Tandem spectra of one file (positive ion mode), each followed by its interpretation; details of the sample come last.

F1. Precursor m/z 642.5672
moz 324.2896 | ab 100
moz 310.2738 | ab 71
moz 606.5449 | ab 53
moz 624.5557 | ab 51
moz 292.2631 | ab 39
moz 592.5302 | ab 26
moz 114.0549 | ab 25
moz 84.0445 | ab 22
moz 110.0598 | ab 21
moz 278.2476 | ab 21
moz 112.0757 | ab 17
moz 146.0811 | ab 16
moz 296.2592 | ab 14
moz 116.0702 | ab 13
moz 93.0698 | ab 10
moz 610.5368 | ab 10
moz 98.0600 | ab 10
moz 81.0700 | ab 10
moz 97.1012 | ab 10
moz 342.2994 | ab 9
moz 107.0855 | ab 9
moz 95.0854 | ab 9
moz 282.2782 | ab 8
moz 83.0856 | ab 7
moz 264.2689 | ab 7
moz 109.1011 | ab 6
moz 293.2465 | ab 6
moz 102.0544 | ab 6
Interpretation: Likely formula C38H75NO6 ([M+H]+, ion C38H76NO6+). Observed at 12.9 min.
Peak assignments: 81.0700 = C6H9+; 83.0856 = C6H11+; 84.0445 = C4H6NO+; 93.0698 = C7H9+; 95.0854 = C7H11+; 97.1012 = C7H13+; 98.0600 = C5H8NO+; 102.0544 = C4H8NO2+; 107.0855 = C8H11+; 109.1011 = C8H13+; 110.0598 = C6H8NO+; 112.0757 = C6H10NO+; 114.0549 = C5H8NO2+; 116.0702 = C5H10NO2+; 146.0811 = C6H12NO3+; 264.2689 = C18H34N+; 278.2476 = C18H32NO+; 282.2782 = C18H36NO+; 292.2631 = C19H34NO+; 293.2465 = C19H33O2+; 296.2592 = C18H34NO2+; 310.2738 = C19H36NO2+; 324.2896 = C20H38NO2+; 342.2994 = C20H40NO3+; 592.5302 = C37H70NO4+; 606.5449 = C38H72NO4+; 624.5557 = C38H74NO5+

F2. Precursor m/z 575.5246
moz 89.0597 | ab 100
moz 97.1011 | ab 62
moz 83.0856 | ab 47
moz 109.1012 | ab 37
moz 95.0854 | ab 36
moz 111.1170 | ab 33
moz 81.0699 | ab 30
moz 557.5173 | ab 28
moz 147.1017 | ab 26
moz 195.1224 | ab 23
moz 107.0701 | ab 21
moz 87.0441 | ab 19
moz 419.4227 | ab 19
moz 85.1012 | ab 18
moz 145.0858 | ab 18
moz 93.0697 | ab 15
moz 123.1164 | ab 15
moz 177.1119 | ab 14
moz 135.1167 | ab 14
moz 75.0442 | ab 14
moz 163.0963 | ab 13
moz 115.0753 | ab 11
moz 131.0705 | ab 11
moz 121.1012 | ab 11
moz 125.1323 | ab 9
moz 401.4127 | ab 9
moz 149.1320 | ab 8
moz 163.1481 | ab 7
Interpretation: C34H71O6+ fits the precursor and fragments; [M+H]+ of C34H70O6. Structure not assigned. Observed at 12.2 min.
Peak assignments: 75.0442 = C3H7O2+; 81.0699 = C6H9+; 83.0856 = C6H11+; 85.1012 = C6H13+; 87.0441 = C4H7O2+; 93.0697 = C7H9+; 95.0854 = C7H11+; 97.1011 = C7H13+; 107.0701 = C4H11O3+; 109.1012 = C8H13+; 111.1170 = C8H15+; 115.0753 = C6H11O2+; 123.1164 = C9H15+; 125.1323 = C9H17+; 131.0705 = C6H11O3+; 135.1167 = C10H15+; 145.0858 = C7H13O3+; 147.1017 = C7H15O3+; 149.1320 = C11H17+; 163.0963 = C7H15O4+; 163.1481 = C12H19+; 195.1224 = C8H19O5+

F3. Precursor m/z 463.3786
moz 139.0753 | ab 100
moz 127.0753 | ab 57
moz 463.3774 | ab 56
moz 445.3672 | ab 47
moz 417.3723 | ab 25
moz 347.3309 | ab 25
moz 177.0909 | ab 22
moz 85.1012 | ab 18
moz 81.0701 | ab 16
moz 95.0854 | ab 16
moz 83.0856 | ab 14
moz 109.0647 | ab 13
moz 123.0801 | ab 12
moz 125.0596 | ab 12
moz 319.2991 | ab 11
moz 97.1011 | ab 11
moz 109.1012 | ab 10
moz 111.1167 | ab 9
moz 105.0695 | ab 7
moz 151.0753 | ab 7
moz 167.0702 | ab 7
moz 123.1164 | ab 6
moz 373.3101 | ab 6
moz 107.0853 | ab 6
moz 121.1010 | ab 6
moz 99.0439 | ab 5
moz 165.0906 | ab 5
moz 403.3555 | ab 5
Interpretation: Ion formula C29H51O4+; adduct and structure open. Observed at 12.2 min.
Peak assignments: 81.0701 = C6H9+; 83.0856 = C6H11+; 85.1012 = C6H13+; 95.0854 = C7H11+; 97.1011 = C7H13+; 99.0439 = C5H7O2+; 105.0695 = C8H9+; 107.0853 = C8H11+; 109.0647 = C7H9O+; 109.1012 = C8H13+; 111.1167 = C8H15+; 123.1164 = C9H15+; 125.0596 = C7H9O2+; 127.0753 = C7H11O2+; 139.0753 = C8H11O2+; 151.0753 = C9H11O2+; 165.0906 = C10H13O2+; 167.0702 = C9H11O3+; 177.0909 = C11H13O2+; 319.2991 = C22H39O+; 347.3309 = C24H43O+; 373.3101 = C25H41O2+; 417.3723 = C28H49O2+; 445.3672 = C29H49O3+; 463.3774 = precursor

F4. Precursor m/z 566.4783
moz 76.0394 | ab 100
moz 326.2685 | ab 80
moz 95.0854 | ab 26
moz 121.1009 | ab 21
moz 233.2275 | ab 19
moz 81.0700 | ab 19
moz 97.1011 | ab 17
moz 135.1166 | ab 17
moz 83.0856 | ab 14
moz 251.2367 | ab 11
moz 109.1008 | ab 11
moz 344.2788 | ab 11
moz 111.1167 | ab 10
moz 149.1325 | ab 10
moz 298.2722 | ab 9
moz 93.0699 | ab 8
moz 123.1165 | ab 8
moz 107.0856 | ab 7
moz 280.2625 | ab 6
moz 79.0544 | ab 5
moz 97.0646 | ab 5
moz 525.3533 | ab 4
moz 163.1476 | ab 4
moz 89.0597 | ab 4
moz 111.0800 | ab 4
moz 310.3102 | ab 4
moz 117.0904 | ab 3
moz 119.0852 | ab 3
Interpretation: Ion formula C34H64NO5+; adduct and structure open. Class: Carboxylic acids and derivatives. Observed at 12.3 min.
Peak assignments: 76.0394 = C2H6NO2+; 79.0544 = C6H7+; 81.0700 = C6H9+; 83.0856 = C6H11+; 93.0699 = C7H9+; 95.0854 = C7H11+; 97.0646 = C6H9O+; 97.1011 = C7H13+; 107.0856 = C8H11+; 109.1008 = C8H13+; 111.1167 = C8H15+; 123.1165 = C9H15+; 135.1166 = C10H15+; 149.1325 = C11H17+; 163.1476 = C12H19+; 251.2367 = C17H31O+; 280.2625 = C18H34NO+; 326.2685 = C19H36NO3+; 344.2788 = C19H38NO4+

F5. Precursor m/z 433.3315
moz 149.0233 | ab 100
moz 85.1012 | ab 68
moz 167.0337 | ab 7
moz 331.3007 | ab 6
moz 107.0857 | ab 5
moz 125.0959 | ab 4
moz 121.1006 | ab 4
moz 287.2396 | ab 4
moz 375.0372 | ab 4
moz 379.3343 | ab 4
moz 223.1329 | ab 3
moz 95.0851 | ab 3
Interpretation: Likely formula C27H44O4 ([M+H]+, ion C27H45O4+). Observed at 12.5 min.
Peak assignments: 85.1012 = C6H13+; 107.0857 = C8H11+; 125.0959 = C8H13O+; 149.0233 = C8H5O3+; 167.0337 = C8H7O4+

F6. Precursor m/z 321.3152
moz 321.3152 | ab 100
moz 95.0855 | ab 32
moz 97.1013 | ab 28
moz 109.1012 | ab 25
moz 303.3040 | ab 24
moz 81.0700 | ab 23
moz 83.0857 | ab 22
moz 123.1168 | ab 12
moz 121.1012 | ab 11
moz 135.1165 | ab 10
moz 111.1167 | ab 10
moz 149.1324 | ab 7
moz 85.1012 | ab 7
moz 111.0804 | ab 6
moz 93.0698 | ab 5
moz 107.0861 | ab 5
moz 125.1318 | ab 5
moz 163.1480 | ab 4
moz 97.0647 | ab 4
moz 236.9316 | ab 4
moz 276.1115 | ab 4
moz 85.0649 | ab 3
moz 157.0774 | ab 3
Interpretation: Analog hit: FA 18:1 | [M+H-H2O]+ | delta +56.0626 | +C4H8. 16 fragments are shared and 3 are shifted. That gives C22H41O+. Reads as C4H8 more (longer chain). The link is tentative. Observed at 12.5 min.
Peak assignments: 81.0700 = C6H9+; 83.0857 = C6H11+; 85.0649 = C5H9O+; 85.1012 = C6H13+; 93.0698 = C7H9+; 95.0855 = C7H11+; 97.0647 = C6H9O+; 97.1013 = C7H13+; 107.0861 = C8H11+; 109.1012 = C8H13+; 111.0804 = C7H11O+; 111.1167 = C8H15+; 123.1168 = C9H15+; 125.1318 = C9H17+; 135.1165 = C10H15+; 149.1324 = C11H17+; 163.1480 = C12H19+; 303.3040 = C22H39+; 321.3152 = precursor

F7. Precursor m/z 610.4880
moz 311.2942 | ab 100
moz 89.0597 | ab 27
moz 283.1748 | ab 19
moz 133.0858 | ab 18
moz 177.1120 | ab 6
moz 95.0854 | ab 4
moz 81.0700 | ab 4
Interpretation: Likely formula C32H64O9 ([M+NH4]+, ion C32H68NO9+). Observed at 12.0 min.
Peak assignments: 283.1748 = C12H27O7+; 311.2942 = C20H39O2+
Chance of each structure for C32H64O9 [M+NH4]+: CCCCCCCCCCCCCCCCCC(=O)OCCOCCOCCOCCOCCOCCOCCO: 48%; not listed: 52%

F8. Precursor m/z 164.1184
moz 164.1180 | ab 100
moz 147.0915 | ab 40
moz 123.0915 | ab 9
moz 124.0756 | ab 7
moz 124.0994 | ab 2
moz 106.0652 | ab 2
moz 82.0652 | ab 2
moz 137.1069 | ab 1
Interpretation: Ion formula C9H14N3+; adduct and structure open. Observed at 13.1 min.
Peak assignments: 106.0652 = C7H8N+; 147.0915 = C9H11N2+; 164.1180 = precursor

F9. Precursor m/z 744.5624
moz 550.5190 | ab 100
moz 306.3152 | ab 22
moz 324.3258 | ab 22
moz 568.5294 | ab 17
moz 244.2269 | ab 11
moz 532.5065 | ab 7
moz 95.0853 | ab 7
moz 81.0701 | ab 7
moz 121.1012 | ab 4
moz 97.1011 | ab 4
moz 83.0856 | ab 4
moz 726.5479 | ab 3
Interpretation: Likely formula C41H77NO10 ([M+H]+, ion C41H78NO10+). Observed at 12.7 min.
Peak assignments: 81.0701 = C6H9+; 83.0856 = C6H11+; 95.0853 = C7H11+; 97.1011 = C7H13+; 244.2269 = C14H30NO2+; 306.3152 = C21H40N+; 324.3258 = C21H42NO+; 550.5190 = C35H68NO3+; 568.5294 = C35H70NO4+
Chance of each structure for C41H77NO10 [M+H]+: CCCCCCCCCCCCC(O)C(=O)NC(COC1OC(C(=O)O)C(O)C(O)C1O)C(O)CCCCCCCCCC1CC1CCCCCC: 50%; not listed: 50%

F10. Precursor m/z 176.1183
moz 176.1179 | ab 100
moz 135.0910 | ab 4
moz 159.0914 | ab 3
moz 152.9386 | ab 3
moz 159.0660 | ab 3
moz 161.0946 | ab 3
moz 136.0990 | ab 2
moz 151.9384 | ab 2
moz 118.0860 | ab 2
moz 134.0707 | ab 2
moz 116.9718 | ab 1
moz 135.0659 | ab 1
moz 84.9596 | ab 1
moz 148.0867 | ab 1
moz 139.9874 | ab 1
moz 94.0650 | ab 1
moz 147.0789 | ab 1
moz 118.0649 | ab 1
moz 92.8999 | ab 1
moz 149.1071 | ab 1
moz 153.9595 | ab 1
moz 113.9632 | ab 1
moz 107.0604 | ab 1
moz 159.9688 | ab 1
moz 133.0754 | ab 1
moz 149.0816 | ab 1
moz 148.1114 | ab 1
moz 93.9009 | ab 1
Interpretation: Ion formula C10H14N3+; adduct and structure open. Observed at 13.1 min.
Peak assignments: 94.0650 = C6H8N+; 107.0604 = C6H7N2+; 118.0649 = C8H8N+; 133.0754 = C8H9N2+; 134.0707 = C7H8N3+; 136.0990 = C8H12N2+•; 147.0789 = C8H9N3+•; 148.0867 = C8H10N3+; 149.1071 = C9H13N2+; 159.0914 = C10H11N2+; 161.0946 = C9H11N3+•; 176.1179 = precursor

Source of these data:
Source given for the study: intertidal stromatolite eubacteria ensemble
Acquired on: Q Exactive
Sample metadata: method: C18 reverse phase, positive ESI, Q Exactive; extract: methanol (100%); site: S6; material: pool water (dissolved organic matter); setting: stromatolite barrage pool
Project: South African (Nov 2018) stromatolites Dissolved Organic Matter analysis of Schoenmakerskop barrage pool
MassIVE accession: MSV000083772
